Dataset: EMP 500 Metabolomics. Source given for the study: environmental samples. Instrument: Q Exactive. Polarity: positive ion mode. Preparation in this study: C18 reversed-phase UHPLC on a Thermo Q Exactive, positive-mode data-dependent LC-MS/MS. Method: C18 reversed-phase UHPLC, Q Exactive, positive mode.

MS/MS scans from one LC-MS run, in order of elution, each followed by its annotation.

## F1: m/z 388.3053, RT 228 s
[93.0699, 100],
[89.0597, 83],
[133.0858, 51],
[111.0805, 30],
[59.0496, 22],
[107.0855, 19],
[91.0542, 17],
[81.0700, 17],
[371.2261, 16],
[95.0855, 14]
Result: C21H42NO5+; most likely C21H38O5 as [M+NH4]+. No structure assigned.
Peaks:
  m/z 111.0805 C7H11O+
  m/z 107.0855 C8H11+
  m/z 95.0855 C7H11+
  m/z 93.0699 C7H9+
  m/z 91.0542 C7H7+
  m/z 81.0700 C6H9+
  m/z 59.0496 C3H7O+

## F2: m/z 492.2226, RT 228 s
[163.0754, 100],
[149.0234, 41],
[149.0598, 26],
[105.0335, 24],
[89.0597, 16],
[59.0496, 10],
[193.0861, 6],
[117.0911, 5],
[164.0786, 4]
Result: C25H34NO9+; most likely C25H30O9 as [M+NH4]+. No structure assigned. Class: Benzene and substituted derivatives.
Peaks:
  m/z 193.0861 C11H13O3+
  m/z 163.0754 C10H11O2+
  m/z 149.0598 C9H9O2+
  m/z 149.0234 C8H5O3+
  m/z 117.0911 C6H13O2+
  m/z 105.0335 C7H5O+
  m/z 89.0597 C4H9O2+
  m/z 59.0496 C3H7O+

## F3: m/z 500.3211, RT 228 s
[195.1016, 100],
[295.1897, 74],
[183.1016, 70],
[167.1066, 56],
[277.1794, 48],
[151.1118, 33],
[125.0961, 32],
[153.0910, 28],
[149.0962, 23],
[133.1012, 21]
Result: C26H46NO8+; most likely C26H42O8 as [M+NH4]+. No structure assigned.
Peaks:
  m/z 295.1897 C17H27O4+
  m/z 277.1794 C17H25O3+
  m/z 195.1016 C11H15O3+
  m/z 183.1016 C10H15O3+
  m/z 167.1066 C10H15O2+
  m/z 153.0910 C9H13O2+
  m/z 151.1118 C10H15O+
  m/z 149.0962 C10H13O+
  m/z 133.1012 C10H13+
  m/z 125.0961 C8H13O+

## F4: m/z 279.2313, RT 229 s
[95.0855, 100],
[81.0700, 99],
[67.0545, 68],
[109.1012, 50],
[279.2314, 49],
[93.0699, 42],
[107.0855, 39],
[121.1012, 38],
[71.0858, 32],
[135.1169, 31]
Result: Composition C18H31O2+; not identified further. Class: Fatty Acyls.
Peaks:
  m/z 279.2314 C18H31O2+ precursor
  m/z 135.1169 C10H15+
  m/z 121.1012 C9H13+
  m/z 109.1012 C8H13+
  m/z 107.0855 C8H11+
  m/z 95.0855 C7H11+
  m/z 93.0699 C7H9+
  m/z 81.0700 C6H9+
  m/z 71.0858 C5H11+
  m/z 67.0545 C5H7+

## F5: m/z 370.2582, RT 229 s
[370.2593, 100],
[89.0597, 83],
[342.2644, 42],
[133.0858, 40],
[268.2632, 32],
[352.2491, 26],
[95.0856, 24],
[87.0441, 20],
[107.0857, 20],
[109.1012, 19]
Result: Composition C20H36NO5+; not identified further.
Peaks:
  m/z 370.2593 C20H36NO5+ precursor
  m/z 352.2491 C20H34NO4+ loss of H2O
  m/z 342.2644 C19H36NO4+ loss of CO
  m/z 268.2632 C17H34NO+
  m/z 109.1012 C8H13+
  m/z 107.0857 C8H11+
  m/z 95.0856 C7H11+
  m/z 87.0441 C4H7O2+

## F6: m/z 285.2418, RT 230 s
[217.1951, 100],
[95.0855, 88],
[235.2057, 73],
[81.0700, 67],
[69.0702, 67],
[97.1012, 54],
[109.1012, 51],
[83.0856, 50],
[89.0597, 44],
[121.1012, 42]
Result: Composition C17H33O3+; not identified further.
Peaks:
  m/z 235.2057 C16H27O+ loss of CH6O2
  m/z 217.1951 C16H25+ loss of CH8O3
  m/z 121.1012 C9H13+
  m/z 109.1012 C8H13+
  m/z 97.1012 C7H13+
  m/z 95.0855 C7H11+
  m/z 83.0856 C6H11+
  m/z 81.0700 C6H9+
  m/z 69.0702 C5H9+

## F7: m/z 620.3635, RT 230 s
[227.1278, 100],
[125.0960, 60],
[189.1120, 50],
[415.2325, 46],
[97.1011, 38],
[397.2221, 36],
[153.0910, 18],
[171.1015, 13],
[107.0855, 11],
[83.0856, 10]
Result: Tentative composition C30H54NO12+.
Peaks:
  m/z 415.2325 C21H35O8+
  m/z 397.2221 C21H33O7+
  m/z 227.1278 C12H19O4+
  m/z 189.1120 C9H17O4+
  m/z 171.1015 C9H15O3+
  m/z 153.0910 C9H13O2+
  m/z 125.0960 C8H13O+
  m/z 107.0855 C8H11+
  m/z 97.1011 C7H13+
  m/z 83.0856 C6H11+

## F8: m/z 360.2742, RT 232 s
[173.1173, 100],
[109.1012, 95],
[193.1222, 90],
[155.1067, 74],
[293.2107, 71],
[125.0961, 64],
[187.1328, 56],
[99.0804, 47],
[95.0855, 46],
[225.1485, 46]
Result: C19H38NO5+; most likely C19H34O5 as [M+NH4]+. No structure assigned. Class: Fatty Acyls.
Peaks:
  m/z 293.2107 C18H29O3+ loss of CH9NO2
  m/z 193.1222 C12H17O2+
  m/z 187.1328 C10H19O3+
  m/z 173.1173 C9H17O3+
  m/z 155.1067 C9H15O2+
  m/z 125.0961 C8H13O+
  m/z 109.1012 C8H13+
  m/z 99.0804 C6H11O+
  m/z 95.0855 C7H11+

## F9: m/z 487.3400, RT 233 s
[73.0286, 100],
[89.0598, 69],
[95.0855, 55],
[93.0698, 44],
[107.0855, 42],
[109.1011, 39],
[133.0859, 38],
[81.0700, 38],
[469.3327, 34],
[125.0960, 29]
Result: Composition C30H47O5+; not identified further.
Peaks:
  m/z 469.3327 C30H45O4+ loss of H2O
  m/z 125.0960 C8H13O+
  m/z 109.1011 C8H13+
  m/z 107.0855 C8H11+
  m/z 95.0855 C7H11+
  m/z 93.0698 C7H9+
  m/z 81.0700 C6H9+
  m/z 73.0286 C3H5O2+

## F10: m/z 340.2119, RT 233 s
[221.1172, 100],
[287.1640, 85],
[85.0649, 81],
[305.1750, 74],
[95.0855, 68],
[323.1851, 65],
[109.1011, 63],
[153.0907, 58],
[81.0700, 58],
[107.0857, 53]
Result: C18H30NO5+; most likely C18H26O5 as [M+NH4]+. No structure assigned.
Peaks:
  m/z 323.1851 C18H27O5+ loss of NH3
  m/z 305.1750 C18H25O4+ loss of H2O + NH3
  m/z 287.1640 C18H23O3+ loss of 2 H2O + NH3
  m/z 221.1172 C13H17O3+
  m/z 153.0907 C9H13O2+
  m/z 109.1011 C8H13+
  m/z 107.0857 C8H11+
  m/z 95.0855 C7H11+
  m/z 85.0649 C5H9O+
  m/z 81.0700 C6H9+

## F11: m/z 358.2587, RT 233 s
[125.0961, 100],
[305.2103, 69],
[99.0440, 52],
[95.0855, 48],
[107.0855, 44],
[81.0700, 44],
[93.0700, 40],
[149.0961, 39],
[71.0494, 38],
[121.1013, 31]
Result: C19H36NO5+; most likely C19H32O5 as [M+NH4]+. No structure assigned. Class: Fatty Acyls.
Peaks:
  m/z 305.2103 C19H29O3+ loss of 2 H2O + NH3
  m/z 149.0961 C10H13O+
  m/z 125.0961 C8H13O+
  m/z 121.1013 C9H13+
  m/z 107.0855 C8H11+
  m/z 99.0440 C5H7O2+
  m/z 95.0855 C7H11+
  m/z 93.0700 C7H9+
  m/z 81.0700 C6H9+
  m/z 71.0494 C4H7O+

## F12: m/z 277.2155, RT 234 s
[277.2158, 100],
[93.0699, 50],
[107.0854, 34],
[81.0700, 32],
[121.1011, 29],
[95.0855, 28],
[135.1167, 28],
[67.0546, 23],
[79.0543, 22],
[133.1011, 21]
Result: Composition C18H29O2+; not identified further.
Peaks:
  m/z 277.2158 C18H29O2+ precursor
  m/z 135.1167 C10H15+
  m/z 133.1011 C10H13+
  m/z 121.1011 C9H13+
  m/z 107.0854 C8H11+
  m/z 95.0855 C7H11+
  m/z 93.0699 C7H9+
  m/z 81.0700 C6H9+
  m/z 79.0543 C6H7+
  m/z 67.0546 C5H7+

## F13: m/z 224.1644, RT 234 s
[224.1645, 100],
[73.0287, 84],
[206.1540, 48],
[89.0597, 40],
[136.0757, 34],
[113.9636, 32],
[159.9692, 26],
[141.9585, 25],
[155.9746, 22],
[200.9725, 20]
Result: Composition C13H22NO2+; not identified further.
Peaks:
  m/z 224.1645 C13H22NO2+ precursor
  m/z 206.1540 C13H20NO+ loss of H2O
  m/z 136.0757 C8H10NO+ loss of C5H12O
  m/z 73.0287 C3H5O2+

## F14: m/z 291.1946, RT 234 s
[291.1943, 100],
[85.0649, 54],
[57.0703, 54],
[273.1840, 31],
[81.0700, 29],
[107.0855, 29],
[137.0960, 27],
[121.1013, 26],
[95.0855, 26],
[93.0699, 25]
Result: Composition C18H27O3+; not identified further.
Peaks:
  m/z 291.1943 C18H27O3+ precursor
  m/z 273.1840 C18H25O2+ loss of H2O
  m/z 137.0960 C9H13O+
  m/z 121.1013 C9H13+
  m/z 107.0855 C8H11+
  m/z 95.0855 C7H11+
  m/z 93.0699 C7H9+
  m/z 85.0649 C5H9O+
  m/z 81.0700 C6H9+
  m/z 57.0703 C4H9+

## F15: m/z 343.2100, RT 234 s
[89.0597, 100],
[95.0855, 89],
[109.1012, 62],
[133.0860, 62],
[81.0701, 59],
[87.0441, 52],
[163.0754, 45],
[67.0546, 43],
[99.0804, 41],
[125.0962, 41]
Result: C18H31O6+; most likely C18H30O6 as [M+H]+. No structure assigned.
Peaks:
  m/z 163.0754 C10H11O2+
  m/z 133.0860 C6H13O3+
  m/z 125.0962 C8H13O+
  m/z 109.1012 C8H13+
  m/z 99.0804 C6H11O+
  m/z 95.0855 C7H11+
  m/z 89.0597 C4H9O2+
  m/z 87.0441 C4H7O2+
  m/z 81.0701 C6H9+
  m/z 67.0546 C5H7+

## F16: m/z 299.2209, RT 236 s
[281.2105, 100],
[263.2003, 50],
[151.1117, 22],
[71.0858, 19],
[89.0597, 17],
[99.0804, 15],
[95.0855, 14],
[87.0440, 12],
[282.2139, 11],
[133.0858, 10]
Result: C17H31O4+; most likely C17H30O4 as [M+H]+. No structure assigned.
Peaks:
  m/z 281.2105 C17H29O3+ loss of H2O
  m/z 263.2003 C17H27O2+ loss of 2 H2O
  m/z 151.1117 C10H15O+
  m/z 99.0804 C6H11O+
  m/z 95.0855 C7H11+
  m/z 87.0440 C4H7O2+
  m/z 71.0858 C5H11+

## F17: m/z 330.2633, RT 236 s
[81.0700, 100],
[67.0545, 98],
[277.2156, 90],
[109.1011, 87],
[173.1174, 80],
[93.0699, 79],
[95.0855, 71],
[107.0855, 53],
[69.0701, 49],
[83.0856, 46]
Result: C18H36NO4+; most likely C18H32O4 as [M+NH4]+. No structure assigned.
Peaks:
  m/z 277.2156 C18H29O2+ loss of 2 H2O + NH3
  m/z 173.1174 C9H17O3+
  m/z 109.1011 C8H13+
  m/z 107.0855 C8H11+
  m/z 95.0855 C7H11+
  m/z 93.0699 C7H9+
  m/z 83.0856 C6H11+
  m/z 81.0700 C6H9+
  m/z 69.0701 C5H9+
  m/z 67.0545 C5H7+

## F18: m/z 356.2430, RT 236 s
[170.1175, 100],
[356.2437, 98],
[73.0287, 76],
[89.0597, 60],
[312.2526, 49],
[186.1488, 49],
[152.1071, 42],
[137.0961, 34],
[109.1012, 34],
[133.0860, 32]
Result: C19H34NO5+; most likely C19H33NO5 as [M+H]+. No structure assigned.
Peaks:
  m/z 356.2437 C19H34NO5+ precursor
  m/z 312.2526 C18H34NO3+ loss of CO2
  m/z 186.1488 C10H20NO2+
  m/z 170.1175 C9H16NO2+
  m/z 152.1071 C9H14NO+
  m/z 137.0961 C9H13O+
  m/z 109.1012 C8H13+
  m/z 73.0287 C3H5O2+

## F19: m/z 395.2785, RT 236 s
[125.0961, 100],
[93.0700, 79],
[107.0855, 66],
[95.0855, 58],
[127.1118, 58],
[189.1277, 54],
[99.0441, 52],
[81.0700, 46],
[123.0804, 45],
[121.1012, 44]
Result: Composition C23H39O5+; not identified further.
Peaks:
  m/z 189.1277 C13H17O+
  m/z 127.1118 C8H15O+
  m/z 125.0961 C8H13O+
  m/z 123.0804 C8H11O+
  m/z 121.1012 C9H13+
  m/z 107.0855 C8H11+
  m/z 99.0441 C5H7O2+
  m/z 95.0855 C7H11+
  m/z 93.0700 C7H9+
  m/z 81.0700 C6H9+

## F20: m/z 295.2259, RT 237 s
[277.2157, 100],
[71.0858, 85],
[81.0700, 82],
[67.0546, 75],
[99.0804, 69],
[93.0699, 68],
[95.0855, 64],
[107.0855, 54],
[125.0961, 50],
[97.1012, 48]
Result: Composition C18H31O3+; not identified further.
Peaks:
  m/z 277.2157 C18H29O2+ loss of H2O
  m/z 125.0961 C8H13O+
  m/z 107.0855 C8H11+
  m/z 99.0804 C6H11O+
  m/z 97.1012 C7H13+
  m/z 95.0855 C7H11+
  m/z 93.0699 C7H9+
  m/z 81.0700 C6H9+
  m/z 71.0858 C5H11+
  m/z 67.0546 C5H7+

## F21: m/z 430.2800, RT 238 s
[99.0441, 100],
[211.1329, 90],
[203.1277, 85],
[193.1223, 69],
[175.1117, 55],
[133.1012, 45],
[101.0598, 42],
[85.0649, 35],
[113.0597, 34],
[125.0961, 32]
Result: C22H40NO7+; most likely C22H36O7 as [M+NH4]+. No structure assigned.
Peaks:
  m/z 211.1329 C12H19O3+
  m/z 203.1277 C10H19O4+
  m/z 193.1223 C12H17O2+
  m/z 175.1117 C12H15O+
  m/z 133.1012 C10H13+
  m/z 125.0961 C8H13O+
  m/z 113.0597 C6H9O2+
  m/z 101.0598 C5H9O2+
  m/z 99.0441 C5H7O2+
  m/z 85.0649 C5H9O+

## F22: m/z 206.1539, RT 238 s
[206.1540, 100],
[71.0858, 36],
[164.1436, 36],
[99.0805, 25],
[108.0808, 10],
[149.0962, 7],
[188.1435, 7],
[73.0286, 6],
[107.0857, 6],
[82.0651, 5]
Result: Composition C13H20NO+; not identified further.
Peaks:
  m/z 206.1540 C13H20NO+ precursor
  m/z 188.1435 C13H18N+ loss of H2O
  m/z 164.1436 C11H18N+ loss of C2H2O
  m/z 149.0962 C10H13O+ loss of C3H7N
  m/z 108.0808 C7H10N+ loss of C6H10O
  m/z 107.0857 C8H11+ loss of C5H9NO
  m/z 99.0805 C6H11O+
  m/z 82.0651 C5H8N+
  m/z 71.0858 C5H11+

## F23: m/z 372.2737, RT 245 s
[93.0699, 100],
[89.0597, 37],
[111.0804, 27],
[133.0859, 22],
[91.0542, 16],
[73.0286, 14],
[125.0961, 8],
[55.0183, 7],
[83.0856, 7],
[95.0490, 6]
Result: C20H38NO5+; most likely C20H34O5 as [M+NH4]+. No structure assigned.
Peaks:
  m/z 125.0961 C8H13O+
  m/z 111.0804 C7H11O+
  m/z 95.0490 C6H7O+
  m/z 93.0699 C7H9+
  m/z 91.0542 C7H7+
  m/z 83.0856 C6H11+
  m/z 73.0286 C3H5O2+
  m/z 55.0183 C3H3O+

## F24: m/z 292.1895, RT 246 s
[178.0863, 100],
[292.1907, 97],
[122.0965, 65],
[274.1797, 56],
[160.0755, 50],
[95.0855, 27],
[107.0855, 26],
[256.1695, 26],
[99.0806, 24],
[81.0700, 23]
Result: C17H26NO3+; most likely C17H25NO3 as [M+H]+. No structure assigned.
Peaks:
  m/z 292.1907 C17H26NO3+ precursor
  m/z 274.1797 C17H24NO2+ loss of H2O
  m/z 256.1695 C17H22NO+ loss of 2 H2O
  m/z 178.0863 C10H12NO2+
  m/z 160.0755 C10H10NO+
  m/z 122.0965 C8H12N+
  m/z 107.0855 C8H11+
  m/z 99.0806 C6H11O+
  m/z 95.0855 C7H11+
  m/z 81.0700 C6H9+

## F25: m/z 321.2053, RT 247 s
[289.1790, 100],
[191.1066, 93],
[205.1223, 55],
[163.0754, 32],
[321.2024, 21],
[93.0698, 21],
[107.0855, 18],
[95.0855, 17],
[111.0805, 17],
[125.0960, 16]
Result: Composition C19H29O4+; not identified further.
Peaks:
  m/z 321.2024 C19H29O4+ precursor
  m/z 289.1790 C18H25O3+ loss of CH4O
  m/z 205.1223 C13H17O2+
  m/z 191.1066 C12H15O2+
  m/z 163.0754 C10H11O2+
  m/z 125.0960 C8H13O+
  m/z 111.0805 C7H11O+
  m/z 107.0855 C8H11+
  m/z 95.0855 C7H11+
  m/z 93.0698 C7H9+

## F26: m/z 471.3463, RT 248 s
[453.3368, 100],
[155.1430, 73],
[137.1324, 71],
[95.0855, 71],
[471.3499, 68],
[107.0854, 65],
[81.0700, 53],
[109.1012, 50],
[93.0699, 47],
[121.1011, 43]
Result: Composition C30H47O4+; not identified further.
Peaks:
  m/z 471.3499 C30H47O4+ precursor
  m/z 453.3368 C30H45O3+ loss of H2O
  m/z 155.1430 C10H19O+
  m/z 137.1324 C10H17+
  m/z 121.1011 C9H13+
  m/z 109.1012 C8H13+
  m/z 107.0854 C8H11+
  m/z 95.0855 C7H11+
  m/z 93.0699 C7H9+
  m/z 81.0700 C6H9+

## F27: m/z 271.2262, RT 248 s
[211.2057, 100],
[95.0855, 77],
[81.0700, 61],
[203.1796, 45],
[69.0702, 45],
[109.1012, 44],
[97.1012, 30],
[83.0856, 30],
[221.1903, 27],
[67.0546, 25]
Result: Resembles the [M+H]+ spectrum of FA 18:2;O (m/z 297.2424); the precursor differs by -C2H2. Ion C16H31O3+, neutral C16H30O3. The scaffold is a hypothesis.
Peaks:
  m/z 109.1012 C8H13+
  m/z 97.1012 C7H13+
  m/z 95.0855 C7H11+
  m/z 83.0856 C6H11+
  m/z 81.0700 C6H9+
  m/z 69.0702 C5H9+
  m/z 67.0546 C5H7+

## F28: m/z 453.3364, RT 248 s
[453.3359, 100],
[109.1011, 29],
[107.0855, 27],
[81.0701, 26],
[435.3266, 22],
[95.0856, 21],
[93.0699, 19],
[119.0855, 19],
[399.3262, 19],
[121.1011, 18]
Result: Composition C30H45O3+; not identified further.
Peaks:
  m/z 453.3359 C30H45O3+ precursor
  m/z 435.3266 C30H43O2+ loss of H2O
  m/z 399.3262 C27H43O2+ loss of C3H2O
  m/z 121.1011 C9H13+
  m/z 119.0855 C9H11+
  m/z 109.1011 C8H13+
  m/z 107.0855 C8H11+
  m/z 95.0856 C7H11+
  m/z 93.0699 C7H9+
  m/z 81.0701 C6H9+

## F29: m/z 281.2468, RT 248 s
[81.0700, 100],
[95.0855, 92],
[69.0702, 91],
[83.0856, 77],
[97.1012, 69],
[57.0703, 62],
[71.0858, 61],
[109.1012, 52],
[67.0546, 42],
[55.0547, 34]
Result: Composition C18H33O2+; not identified further. Class: Fatty Acyls.
Peaks:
  m/z 109.1012 C8H13+
  m/z 97.1012 C7H13+
  m/z 95.0855 C7H11+
  m/z 83.0856 C6H11+
  m/z 81.0700 C6H9+
  m/z 71.0858 C5H11+
  m/z 69.0702 C5H9+
  m/z 67.0546 C5H7+
  m/z 57.0703 C4H9+
  m/z 55.0547 C4H7+

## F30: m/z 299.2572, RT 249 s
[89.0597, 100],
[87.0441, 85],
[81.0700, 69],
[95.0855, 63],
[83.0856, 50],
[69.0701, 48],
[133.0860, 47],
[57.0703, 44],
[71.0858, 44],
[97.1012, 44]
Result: Composition C18H35O3+; not identified further.
Peaks:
  m/z 97.1012 C7H13+
  m/z 95.0855 C7H11+
  m/z 87.0441 C4H7O2+
  m/z 83.0856 C6H11+
  m/z 81.0700 C6H9+
  m/z 71.0858 C5H11+
  m/z 69.0701 C5H9+
  m/z 57.0703 C4H9+

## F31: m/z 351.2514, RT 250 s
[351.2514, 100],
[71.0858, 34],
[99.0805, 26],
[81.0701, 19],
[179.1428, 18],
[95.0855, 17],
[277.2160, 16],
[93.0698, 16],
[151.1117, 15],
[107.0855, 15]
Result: Composition C21H35O4+; not identified further.
Peaks:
  m/z 351.2514 C21H35O4+ precursor
  m/z 277.2160 C18H29O2+ loss of C3H6O2
  m/z 179.1428 C12H19O+
  m/z 151.1117 C10H15O+
  m/z 107.0855 C8H11+
  m/z 99.0805 C6H11O+
  m/z 95.0855 C7H11+
  m/z 93.0698 C7H9+
  m/z 81.0701 C6H9+
  m/z 71.0858 C5H11+

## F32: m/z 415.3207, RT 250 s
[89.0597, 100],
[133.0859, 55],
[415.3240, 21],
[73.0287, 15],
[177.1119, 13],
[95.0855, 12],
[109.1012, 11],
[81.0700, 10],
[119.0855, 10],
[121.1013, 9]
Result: Composition C27H43O3+; not identified further. Class: Steroids and steroid derivatives. May be an in-source fragment.
Peaks:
  m/z 415.3240 C27H43O3+ precursor
  m/z 121.1013 C9H13+
  m/z 119.0855 C9H11+
  m/z 109.1012 C8H13+
  m/z 95.0855 C7H11+
  m/z 81.0700 C6H9+
  m/z 73.0287 C3H5O2+

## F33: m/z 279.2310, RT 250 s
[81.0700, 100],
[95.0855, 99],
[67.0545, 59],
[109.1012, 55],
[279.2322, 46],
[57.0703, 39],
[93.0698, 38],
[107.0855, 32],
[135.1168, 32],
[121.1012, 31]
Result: Composition C18H31O2+; not identified further. Class: Fatty Acyls.
Peaks:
  m/z 279.2322 C18H31O2+ precursor
  m/z 135.1168 C10H15+
  m/z 121.1012 C9H13+
  m/z 109.1012 C8H13+
  m/z 107.0855 C8H11+
  m/z 95.0855 C7H11+
  m/z 93.0698 C7H9+
  m/z 81.0700 C6H9+
  m/z 67.0545 C5H7+
  m/z 57.0703 C4H9+

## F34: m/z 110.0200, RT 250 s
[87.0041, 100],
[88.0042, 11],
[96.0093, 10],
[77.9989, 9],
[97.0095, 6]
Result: Unassigned.

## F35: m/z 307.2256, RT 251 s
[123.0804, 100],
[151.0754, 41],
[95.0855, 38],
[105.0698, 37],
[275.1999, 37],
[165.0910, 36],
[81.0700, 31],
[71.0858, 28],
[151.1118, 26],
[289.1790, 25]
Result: Composition C19H31O3+; not identified further.
Peaks:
  m/z 275.1999 C18H27O2+ loss of CH4O
  m/z 165.0910 C10H13O2+
  m/z 151.1118 C10H15O+
  m/z 151.0754 C9H11O2+
  m/z 123.0804 C8H11O+
  m/z 105.0698 C8H9+
  m/z 95.0855 C7H11+
  m/z 81.0700 C6H9+
  m/z 71.0858 C5H11+

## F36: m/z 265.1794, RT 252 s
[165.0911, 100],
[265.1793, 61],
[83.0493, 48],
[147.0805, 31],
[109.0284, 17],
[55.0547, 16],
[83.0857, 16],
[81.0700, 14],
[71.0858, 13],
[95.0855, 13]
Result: Composition C16H25O3+; not identified further.
Peaks:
  m/z 265.1793 C16H25O3+ precursor
  m/z 165.0911 C10H13O2+
  m/z 147.0805 C10H11O+
  m/z 109.0284 C6H5O2+
  m/z 95.0855 C7H11+
  m/z 83.0857 C6H11+
  m/z 83.0493 C5H7O+
  m/z 81.0700 C6H9+
  m/z 71.0858 C5H11+
  m/z 55.0547 C4H7+

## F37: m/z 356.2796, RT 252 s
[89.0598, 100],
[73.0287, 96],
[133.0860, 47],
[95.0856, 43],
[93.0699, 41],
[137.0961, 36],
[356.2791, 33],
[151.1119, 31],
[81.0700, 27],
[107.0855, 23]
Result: C20H38NO4+; most likely C20H34O4 as [M+NH4]+. No structure assigned.
Peaks:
  m/z 356.2791 C20H38NO4+ precursor
  m/z 151.1119 C10H15O+
  m/z 137.0961 C9H13O+
  m/z 107.0855 C8H11+
  m/z 95.0856 C7H11+
  m/z 93.0699 C7H9+
  m/z 81.0700 C6H9+
  m/z 73.0287 C3H5O2+

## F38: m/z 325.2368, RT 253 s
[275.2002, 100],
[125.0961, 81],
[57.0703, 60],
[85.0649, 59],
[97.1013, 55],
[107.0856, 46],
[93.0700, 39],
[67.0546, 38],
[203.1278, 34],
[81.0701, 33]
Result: Composition C19H33O4+; not identified further.
Peaks:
  m/z 275.2002 C18H27O2+ loss of CH6O2
  m/z 203.1278 C10H19O4+
  m/z 125.0961 C8H13O+
  m/z 107.0856 C8H11+
  m/z 97.1013 C7H13+
  m/z 93.0700 C7H9+
  m/z 85.0649 C5H9O+
  m/z 81.0701 C6H9+
  m/z 67.0546 C5H7+
  m/z 57.0703 C4H9+
